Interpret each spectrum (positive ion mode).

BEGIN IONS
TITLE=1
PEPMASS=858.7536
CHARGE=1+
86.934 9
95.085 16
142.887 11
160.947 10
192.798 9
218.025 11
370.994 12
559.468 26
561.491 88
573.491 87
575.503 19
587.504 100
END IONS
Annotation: Lipid: TG 51:4 (C54H96O6, [M+NH4]+). tR 13.6 min. CE 22.5.
Peak assignments: 95.085 C7H11+ | 561.491 C36H65O4+ | 575.503 C37H67O4+ | 587.504 C38H67O4+

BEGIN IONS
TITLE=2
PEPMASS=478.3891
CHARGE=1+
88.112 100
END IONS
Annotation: Ion formula C29H52NO4+; adduct and structure open. tR 13.7 min. CE 22.5.
Peak assignments: 88.112 C5H14N+

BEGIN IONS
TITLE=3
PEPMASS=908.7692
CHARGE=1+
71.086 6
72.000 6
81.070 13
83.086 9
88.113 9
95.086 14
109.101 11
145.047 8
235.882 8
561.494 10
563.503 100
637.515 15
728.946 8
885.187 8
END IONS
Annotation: Ion C58H102NO6+, likely [M+NH4]+ of C58H98O6; structure open. Likely class: Glycerolipids. tR 13.7 min. CE 22.5.
Peak assignments: 71.086 C5H11+ | 81.070 C6H9+ | 83.086 C6H11+ | 95.086 C7H11+ | 109.101 C8H13+ | 563.503 C36H67O4+ | 637.515 C42H69O4+

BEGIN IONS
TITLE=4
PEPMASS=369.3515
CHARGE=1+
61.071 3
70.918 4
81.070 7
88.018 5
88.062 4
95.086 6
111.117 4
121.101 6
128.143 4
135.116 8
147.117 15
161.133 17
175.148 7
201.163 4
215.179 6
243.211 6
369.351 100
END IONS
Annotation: Ion formula C27H45+; adduct and structure open. Likely class: Steroids and steroid derivatives. tR 13.7 min. CE 22.5.
Peak assignments: 81.070 C6H9+ | 95.086 C7H11+ | 111.117 C8H15+ | 121.101 C9H13+ | 135.116 C10H15+ | 147.117 C11H15+ | 161.133 C12H17+ | 175.148 C13H19+ | 201.163 C15H21+ | 215.179 C16H23+ | 243.211 C18H27+ | 369.351 precursor

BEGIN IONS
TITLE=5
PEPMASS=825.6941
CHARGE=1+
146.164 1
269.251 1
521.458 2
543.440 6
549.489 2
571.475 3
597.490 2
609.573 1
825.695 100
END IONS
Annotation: Ion C51H94NaO6+, likely [M+Na]+ of C51H94O6; structure open. Likely class: Glycerolipids. tR 13.8 min. CE 22.5.
Peak assignments: 521.458 C33H61O4+ | 549.489 C35H65O4+ | 571.475 C37H63O4+ | 825.695 precursor

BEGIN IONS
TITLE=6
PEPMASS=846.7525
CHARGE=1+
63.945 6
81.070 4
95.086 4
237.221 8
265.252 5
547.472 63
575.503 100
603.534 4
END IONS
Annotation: Lipid: TG 50:3 (C53H96O6, [M+NH4]+). tR 13.8 min. CE 22.5.
Peak assignments: 81.070 C6H9+ | 95.086 C7H11+ | 237.221 C16H29O+ | 265.252 C18H33O+ | 547.472 C35H63O4+ | 575.503 C37H67O4+ | 603.534 C39H71O4+

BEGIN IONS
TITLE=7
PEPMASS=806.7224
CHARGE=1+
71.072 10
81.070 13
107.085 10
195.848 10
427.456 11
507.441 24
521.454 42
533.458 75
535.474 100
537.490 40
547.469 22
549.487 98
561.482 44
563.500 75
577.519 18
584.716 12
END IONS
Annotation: triacylglycerol; TG 47:2; C50H92O6; [M+NH4]+. tR 13.8 min. CE 22.5.
Peak assignments: 81.070 C6H9+ | 107.085 C8H11+ | 507.441 C32H59O4+ | 521.454 C33H61O4+ | 533.458 C34H61O4+ | 535.474 C34H63O4+ | 537.490 C34H65O4+ | 547.469 C35H63O4+ | 549.487 C35H65O4+ | 563.500 C36H67O4+ | 577.519 C37H69O4+

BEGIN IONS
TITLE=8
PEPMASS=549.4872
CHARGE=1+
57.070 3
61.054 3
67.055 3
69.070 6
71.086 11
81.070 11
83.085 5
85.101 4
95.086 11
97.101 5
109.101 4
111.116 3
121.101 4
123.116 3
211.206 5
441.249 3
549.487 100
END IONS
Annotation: Ion formula C35H65O4+; adduct and structure open. Likely class: Glycerolipids. tR 13.8 min. CE 22.5.
Peak assignments: 57.070 C4H9+ | 67.055 C5H7+ | 69.070 C5H9+ | 71.086 C5H11+ | 81.070 C6H9+ | 83.085 C6H11+ | 85.101 C6H13+ | 95.086 C7H11+ | 97.101 C7H13+ | 109.101 C8H13+ | 111.116 C8H15+ | 121.101 C9H13+ | 123.116 C9H15+ | 211.206 C14H27O+ | 549.487 precursor

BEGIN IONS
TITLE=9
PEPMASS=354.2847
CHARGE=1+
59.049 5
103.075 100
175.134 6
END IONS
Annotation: Ion C17H40NO6+, likely [M+NH4]+ of C17H36O6; structure open. Likely class: Organooxygen compounds. tR 13.8 min. CE 22.5.
Ranked candidates for C17H36O6 [M+NH4]+: CCCCOCCOCCOCOCCOCCOCCCC, p=0.24 | other, p=0.76
Peak assignments: 59.049 C3H7O+ | 103.075 C5H11O2+ | 175.134 C9H19O3+

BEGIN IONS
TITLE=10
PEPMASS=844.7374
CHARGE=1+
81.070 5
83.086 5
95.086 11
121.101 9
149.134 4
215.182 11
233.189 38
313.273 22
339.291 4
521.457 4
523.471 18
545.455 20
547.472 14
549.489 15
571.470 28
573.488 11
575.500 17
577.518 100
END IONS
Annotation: [M+NH4]+ of TG 50:4, C53H94O6 (rule-based lipid annotation). tR 13.8 min. CE 22.5.
Peak assignments: 81.070 C6H9+ | 83.086 C6H11+ | 95.086 C7H11+ | 121.101 C9H13+ | 233.189 C16H25O+ | 313.273 C19H37O3+ | 521.457 C33H61O4+ | 523.471 C33H63O4+ | 545.455 C35H61O4+ | 547.472 C35H63O4+ | 549.489 C35H65O4+ | 571.470 C37H63O4+ | 573.488 C37H65O4+ | 575.500 C37H67O4+ | 577.518 C37H69O4+

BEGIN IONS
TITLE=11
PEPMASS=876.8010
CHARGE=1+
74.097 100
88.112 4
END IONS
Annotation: Ion formula C55H106NO6+; adduct and structure open. Likely class: Glycerolipids. tR 13.8 min. CE 22.5.

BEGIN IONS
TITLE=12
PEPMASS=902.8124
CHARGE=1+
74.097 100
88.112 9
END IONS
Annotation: Ion formula C57H108NO6+; adduct and structure open. Likely class: Glycerolipids. tR 13.8 min. CE 22.5.

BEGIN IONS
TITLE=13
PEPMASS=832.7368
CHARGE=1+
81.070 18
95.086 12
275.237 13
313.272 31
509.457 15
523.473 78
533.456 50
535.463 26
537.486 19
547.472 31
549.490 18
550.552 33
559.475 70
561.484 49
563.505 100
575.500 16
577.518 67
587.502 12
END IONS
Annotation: Lipid: TG 49:3 (C52H94O6, [M+NH4]+). tR 13.9 min. CE 22.5.
Peak assignments: 81.070 C6H9+ | 95.086 C7H11+ | 275.237 C19H31O+ | 313.272 C19H37O3+ | 509.457 C32H61O4+ | 523.473 C33H63O4+ | 533.456 C34H61O4+ | 537.486 C34H65O4+ | 547.472 C35H63O4+ | 549.490 C35H65O4+ | 559.475 C36H63O4+ | 561.484 C36H65O4+ | 563.505 C36H67O4+ | 575.500 C37H67O4+ | 577.518 C37H69O4+ | 587.502 C38H67O4+

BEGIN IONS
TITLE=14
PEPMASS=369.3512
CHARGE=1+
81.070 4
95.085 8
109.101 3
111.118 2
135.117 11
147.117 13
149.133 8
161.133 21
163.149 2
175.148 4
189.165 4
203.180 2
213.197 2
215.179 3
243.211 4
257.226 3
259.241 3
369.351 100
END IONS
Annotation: Ion formula C27H45+; adduct and structure open. Likely class: Steroids and steroid derivatives. tR 13.9 min. CE 22.5.
Peak assignments: 81.070 C6H9+ | 95.085 C7H11+ | 109.101 C8H13+ | 111.118 C8H15+ | 135.117 C10H15+ | 147.117 C11H15+ | 149.133 C11H17+ | 161.133 C12H17+ | 163.149 C12H19+ | 175.148 C13H19+ | 189.165 C14H21+ | 203.180 C15H23+ | 215.179 C16H23+ | 243.211 C18H27+ | 257.226 C19H29+ | 259.241 C19H31+ | 369.351 precursor

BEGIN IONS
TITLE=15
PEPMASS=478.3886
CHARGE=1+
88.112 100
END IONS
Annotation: Ion formula C29H52NO4+; adduct and structure open. tR 13.9 min. CE 22.5.
Peak assignments: 88.112 C5H14N+

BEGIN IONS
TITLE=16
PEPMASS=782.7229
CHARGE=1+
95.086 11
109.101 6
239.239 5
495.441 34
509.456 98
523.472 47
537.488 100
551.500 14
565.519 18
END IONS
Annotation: Level 3: TG 45:0 | C48H92O6 | [M+NH4]+. tR 13.9 min. CE 22.5.
Peak assignments: 95.086 C7H11+ | 109.101 C8H13+ | 495.441 C31H59O4+ | 509.456 C32H61O4+ | 523.472 C33H63O4+ | 537.488 C34H65O4+ | 565.519 C36H69O4+

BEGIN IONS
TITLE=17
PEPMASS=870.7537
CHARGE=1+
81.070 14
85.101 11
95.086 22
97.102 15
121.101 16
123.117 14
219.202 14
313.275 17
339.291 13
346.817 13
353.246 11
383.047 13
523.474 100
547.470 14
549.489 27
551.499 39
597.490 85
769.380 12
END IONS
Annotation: Level 3: TG 52:5 | C55H96O6 | [M+NH4]+. Sum composition; the individual chains are not resolved. tR 13.9 min. CE 22.5.
Peak assignments: 81.070 C6H9+ | 85.101 C6H13+ | 95.086 C7H11+ | 97.102 C7H13+ | 121.101 C9H13+ | 123.117 C9H15+ | 313.275 C19H37O3+ | 339.291 C21H39O3+ | 353.246 C24H33O2+ | 523.474 C33H63O4+ | 547.470 C35H63O4+ | 549.489 C35H65O4+ | 597.490 C39H65O4+

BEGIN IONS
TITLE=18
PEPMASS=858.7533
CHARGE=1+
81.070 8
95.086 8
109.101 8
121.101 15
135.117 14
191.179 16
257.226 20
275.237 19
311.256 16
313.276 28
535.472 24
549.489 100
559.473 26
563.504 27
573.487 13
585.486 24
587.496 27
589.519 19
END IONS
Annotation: Ion formula C54H100NO6+; adduct and structure open. Likely class: Glycerolipids. tR 13.9 min. CE 22.5.
Peak assignments: 81.070 C6H9+ | 95.086 C7H11+ | 109.101 C8H13+ | 121.101 C9H13+ | 135.117 C10H15+ | 191.179 C14H23+ | 257.226 C19H29+ | 275.237 C19H31O+ | 311.256 C19H35O3+ | 313.276 C22H35N+• | 535.472 C34H63O4+ | 549.489 C35H65O4+ | 559.473 C36H63O4+ | 563.504 C36H67O4+ | 573.487 C37H65O4+ | 585.486 C38H65O4+ | 589.519 C38H69O4+

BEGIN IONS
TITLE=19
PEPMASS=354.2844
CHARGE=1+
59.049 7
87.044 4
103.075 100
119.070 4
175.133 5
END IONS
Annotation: Ion C17H40NO6+, likely [M+NH4]+ of C17H36O6; structure open. Likely class: Organooxygen compounds. tR 13.9 min. CE 22.5.
Ranked candidates for C17H36O6 [M+NH4]+: CCCCOCCOCCOCOCCOCCOCCCC, p=0.24 | other, p=0.76
Peak assignments: 59.049 C3H7O+ | 87.044 C4H7O2+ | 103.075 C5H11O2+ | 119.070 C5H11O3+ | 175.133 C9H19O3+

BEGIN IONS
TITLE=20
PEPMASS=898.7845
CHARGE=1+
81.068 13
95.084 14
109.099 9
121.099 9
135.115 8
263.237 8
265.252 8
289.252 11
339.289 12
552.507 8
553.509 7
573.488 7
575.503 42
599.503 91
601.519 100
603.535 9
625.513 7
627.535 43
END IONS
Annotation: Lipid: TG 54:5 (C57H100O6, [M+NH4]+). tR 14.0 min. CE 22.5.
Peak assignments: 263.237 C18H31O+ | 265.252 C18H33O+ | 289.252 C20H33O+ | 339.289 C21H39O3+ | 573.488 C37H65O4+ | 575.503 C37H67O4+ | 599.503 C39H67O4+ | 601.519 C39H69O4+ | 603.535 C39H71O4+ | 627.535 C41H71O4+

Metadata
Sample origin: Homo sapiens
Instrument: Thermo Q Exactive Orbitrap
Study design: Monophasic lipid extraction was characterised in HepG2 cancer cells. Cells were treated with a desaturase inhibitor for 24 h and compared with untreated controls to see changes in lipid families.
Time: 24 h
Strain: HepG2
Method: Reversed phase; Acquity CSH C18 (100 x 2.1mm, 1.7um)
Material: HepG2 cells
Treatment: untreated control
Data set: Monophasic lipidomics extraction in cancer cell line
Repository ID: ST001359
